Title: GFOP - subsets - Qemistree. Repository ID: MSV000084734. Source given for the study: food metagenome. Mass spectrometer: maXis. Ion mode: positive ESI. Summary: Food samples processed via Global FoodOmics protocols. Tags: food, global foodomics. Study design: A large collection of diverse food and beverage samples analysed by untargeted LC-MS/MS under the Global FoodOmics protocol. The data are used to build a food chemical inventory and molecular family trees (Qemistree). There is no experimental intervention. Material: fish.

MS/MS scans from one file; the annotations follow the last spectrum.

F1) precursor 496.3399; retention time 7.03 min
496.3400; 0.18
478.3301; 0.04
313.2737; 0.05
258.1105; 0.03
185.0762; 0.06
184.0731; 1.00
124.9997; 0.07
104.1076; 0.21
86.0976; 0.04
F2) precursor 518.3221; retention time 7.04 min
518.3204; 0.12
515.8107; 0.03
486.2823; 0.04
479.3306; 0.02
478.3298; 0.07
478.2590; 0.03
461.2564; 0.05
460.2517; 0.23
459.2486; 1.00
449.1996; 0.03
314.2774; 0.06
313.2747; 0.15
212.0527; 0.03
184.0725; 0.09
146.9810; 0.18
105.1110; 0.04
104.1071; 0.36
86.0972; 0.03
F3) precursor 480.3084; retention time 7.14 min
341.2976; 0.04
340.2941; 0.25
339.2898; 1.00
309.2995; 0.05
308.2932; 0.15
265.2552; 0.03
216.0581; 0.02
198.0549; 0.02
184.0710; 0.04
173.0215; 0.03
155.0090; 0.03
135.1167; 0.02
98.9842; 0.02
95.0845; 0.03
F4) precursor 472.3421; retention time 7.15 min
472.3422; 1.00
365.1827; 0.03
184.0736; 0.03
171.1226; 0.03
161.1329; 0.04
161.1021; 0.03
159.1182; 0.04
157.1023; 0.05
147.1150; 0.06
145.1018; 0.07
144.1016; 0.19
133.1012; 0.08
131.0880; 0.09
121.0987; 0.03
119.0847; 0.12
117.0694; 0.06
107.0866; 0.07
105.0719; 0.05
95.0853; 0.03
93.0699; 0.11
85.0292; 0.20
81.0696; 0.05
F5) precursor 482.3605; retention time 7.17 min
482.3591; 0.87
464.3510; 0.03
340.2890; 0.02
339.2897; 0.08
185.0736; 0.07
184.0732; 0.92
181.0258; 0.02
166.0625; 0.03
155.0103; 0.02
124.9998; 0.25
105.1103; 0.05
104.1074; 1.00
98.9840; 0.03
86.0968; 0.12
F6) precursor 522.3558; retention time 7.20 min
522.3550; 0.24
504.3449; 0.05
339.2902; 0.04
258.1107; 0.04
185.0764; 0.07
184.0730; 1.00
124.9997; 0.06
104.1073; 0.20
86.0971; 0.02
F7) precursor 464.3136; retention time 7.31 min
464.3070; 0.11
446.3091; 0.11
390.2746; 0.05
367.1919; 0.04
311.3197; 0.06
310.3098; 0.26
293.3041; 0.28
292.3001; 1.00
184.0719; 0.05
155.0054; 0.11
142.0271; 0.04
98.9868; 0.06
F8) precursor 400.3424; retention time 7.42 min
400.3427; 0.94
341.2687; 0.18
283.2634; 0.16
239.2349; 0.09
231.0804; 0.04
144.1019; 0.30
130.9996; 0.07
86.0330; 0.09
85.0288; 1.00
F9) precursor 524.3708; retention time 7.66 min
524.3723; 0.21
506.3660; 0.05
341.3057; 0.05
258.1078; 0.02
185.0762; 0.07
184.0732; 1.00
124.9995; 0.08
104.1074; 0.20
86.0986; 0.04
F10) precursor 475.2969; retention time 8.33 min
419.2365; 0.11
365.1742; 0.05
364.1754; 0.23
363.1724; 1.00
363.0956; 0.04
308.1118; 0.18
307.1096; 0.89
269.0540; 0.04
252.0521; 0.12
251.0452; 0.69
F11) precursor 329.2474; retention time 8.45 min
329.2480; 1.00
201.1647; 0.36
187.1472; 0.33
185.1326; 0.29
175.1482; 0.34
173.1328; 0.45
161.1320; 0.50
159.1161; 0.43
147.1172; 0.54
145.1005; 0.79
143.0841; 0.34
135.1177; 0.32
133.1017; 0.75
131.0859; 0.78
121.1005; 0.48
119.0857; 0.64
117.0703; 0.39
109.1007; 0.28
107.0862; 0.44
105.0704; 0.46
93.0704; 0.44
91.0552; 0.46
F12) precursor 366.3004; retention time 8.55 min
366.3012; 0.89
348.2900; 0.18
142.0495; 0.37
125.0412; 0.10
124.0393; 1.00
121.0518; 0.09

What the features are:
F1 (496.3399): Level 3: LPC 16:0 | C24H50NO7P | [M+H]+. Branching and the place of the chain on the backbone are not determined.
Annotated peaks: 104.1076: C5H14NO+ | 124.9997: C2H6O4P+ | 313.2737: C19H37O3+ (C5H14NO4P lost) | 478.3301: C24H49NO6P+ (H2O lost) | 496.3400: precursor
F2 (518.3221): Lipid LPC 16:0 (C24H50NO7P, [M+Na]+); chains and positions are not fixed.
Annotated peaks: 104.1071: C5H14NO+ | 146.9810: C2H5NaO4P+ | 313.2747: C19H37O3+ | 459.2486: C21H41NaO7P+ (C3H9N lost) | 478.3298: C24H49NO6P+ (HNaO lost) | 518.3204: precursor
F3 (480.3084): LPE 18:1, C23H46NO7P, [M+H]+; lysophosphatidylethanolamine by its class-specific fragments.
Annotated peaks: 339.2898: C21H39O3+ (C2H8NO4P lost)
F4 (472.3421): Ion formula C29H46NO4+; adduct and structure open. Likely class: Fatty Acyls.
Annotated peaks: 81.0696: C6H9+ | 85.0292: C4H5O2+ | 93.0699: C7H9+ | 95.0853: C7H11+ | 107.0866: C8H11+ | 117.0694: C9H9+ | 119.0847: C9H11+ | 133.1012: C10H13+ | 144.1016: C7H14NO2+ | 145.1018: C11H13+ | 157.1023: C12H13+ | 161.1329: C12H17+ | 472.3422: precursor
F5 (482.3605): C24H52NO6P, seen as [M+H]+: LPC O-16:0. The spectrum gives chain length, not branching or attachment site. Class: ether lysophosphatidylcholine.
Annotated peaks: 86.0968: C5H12N+ | 98.9840: H4O4P+ | 104.1074: C5H14NO+ | 124.9998: C2H6O4P+ | 166.0625: C5H13NO3P+ | 482.3591: precursor
F6 (522.3558): [M+H]+ of LPC 18:1, C26H52NO7P (rule-based lipid annotation).
Annotated peaks: 104.1073: C5H14NO+ | 124.9997: C2H6O4P+ | 504.3449: C26H51NO6P+ (H2O lost) | 522.3550: precursor
F7 (464.3136): C23H47NO6P+; most likely C23H46NO6P as [M+H]+. No structure assigned. Likely class: Glycerophospholipids. Estimated probability 0.99.
Annotated peaks: 142.0271: C2H9NO4P+ | 292.3001: C20H38N+ (C3H9O6P lost) | 310.3098: C20H40NO+ (C3H7O5P lost)
Possible structures for C23H46NO6P [M+H]+ (probability): 0.14 CCCCCC=CCC=CCCCCCCCCNCCOP(=O)(O)OCC(O)CO (in silico) | 0.86 other
F8 (400.3424): [M+H]+ of CAR 16:0, C23H45NO4 (rule-based lipid annotation).
Annotated peaks: 85.0288: C4H5O2+ | 144.1019: C7H14NO2+ | 283.2634: C18H35O2+ (C5H11NO2 lost) | 341.2687: C20H37O4+ (C3H9N lost) | 400.3427: precursor
F9 (524.3708): lysophosphatidylcholine; LPC 18:0; C26H54NO7P; [M+H]+. Branching and the place of the chain on the backbone are not determined.
Annotated peaks: 104.1074: C5H14NO+ | 124.9995: C2H6O4P+ | 341.3057: C21H41O3+ (C5H14NO4P lost) | 524.3723: precursor
F10 (475.2969): C28H44O4P+; most likely C28H43O4P as [M+H]+. No structure assigned. Likely class: Organic phosphoric acids and derivatives. Estimated probability 0.90.
Annotated peaks: 307.1096: C16H20O4P+ (C12H24 lost) | 363.1724: C20H28O4P+ (C8H16 lost) | 419.2365: C24H36O4P+ (C4H8 lost)
Possible structures for C28H43O4P [M+H]+ (probability): 0.30 bis(2,4-ditert-butylphenyl) hydrogen phosphate, CC(C)(C)c1ccc(OP(=O)(O)Oc2ccc(C(C)(C)C)cc2C(C)(C)C)c(C(C)(C)C)c1 | 0.07 bis(2,6-ditert-butylphenyl) hydrogen phosphate, CC(C)(C)c1cccc(C(C)(C)C)c1OP(=O)(O)Oc1c(C(C)(C)C)cccc1C(C)(C)C | 0.04 CC(C)(C)CC(C)(C)c1ccc(OP(=O)(O)Oc2ccc(C(C)(C)CC(C)(C)C)cc2)cc1 | 0.03 bis(3,5-ditert-butylphenyl) hydrogen phosphate, CC(C)(C)c1cc(OP(=O)(O)Oc2cc(C(C)(C)C)cc(C(C)(C)C)c2)cc(C(C)(C)C)c1 | 0.56 other
F11 (329.2474): Ion formula C22H33O2+; adduct and structure open. Likely class: Fatty Acyls. Estimated probability 1.00.
Annotated peaks: 91.0552: C7H7+ | 93.0704: C7H9+ | 105.0704: C8H9+ | 107.0862: C8H11+ | 109.1007: C8H13+ | 117.0703: C9H9+ | 119.0857: C9H11+ | 121.1005: C9H13+ | 131.0859: C10H11+ (C12H22O2 lost) | 133.1017: C10H13+ (C12H20O2 lost) | 135.1177: C10H15+ (C12H18O2 lost) | 145.1005: C11H13+ (C11H20O2 lost) | 147.1172: C11H15+ (C11H18O2 lost) | 159.1161: C12H15+ (C10H18O2 lost) | 161.1320: C12H17+ (C10H16O2 lost) | 173.1328: C13H17+ (C9H16O2 lost) | 175.1482: C13H19+ (C9H14O2 lost) | 185.1326: C14H17+ (C8H16O2 lost) | 201.1647: C15H21+ (C7H12O2 lost) | 329.2480: precursor
F12 (366.3004): C22H40NO3+; most likely C22H39NO3 as [M+H]+. No structure assigned.
Annotated peaks: 124.0393: C6H6NO2+ | 142.0495: C6H8NO3+ | 348.2900: C22H38NO2+ (H2O lost) | 366.3012: precursor
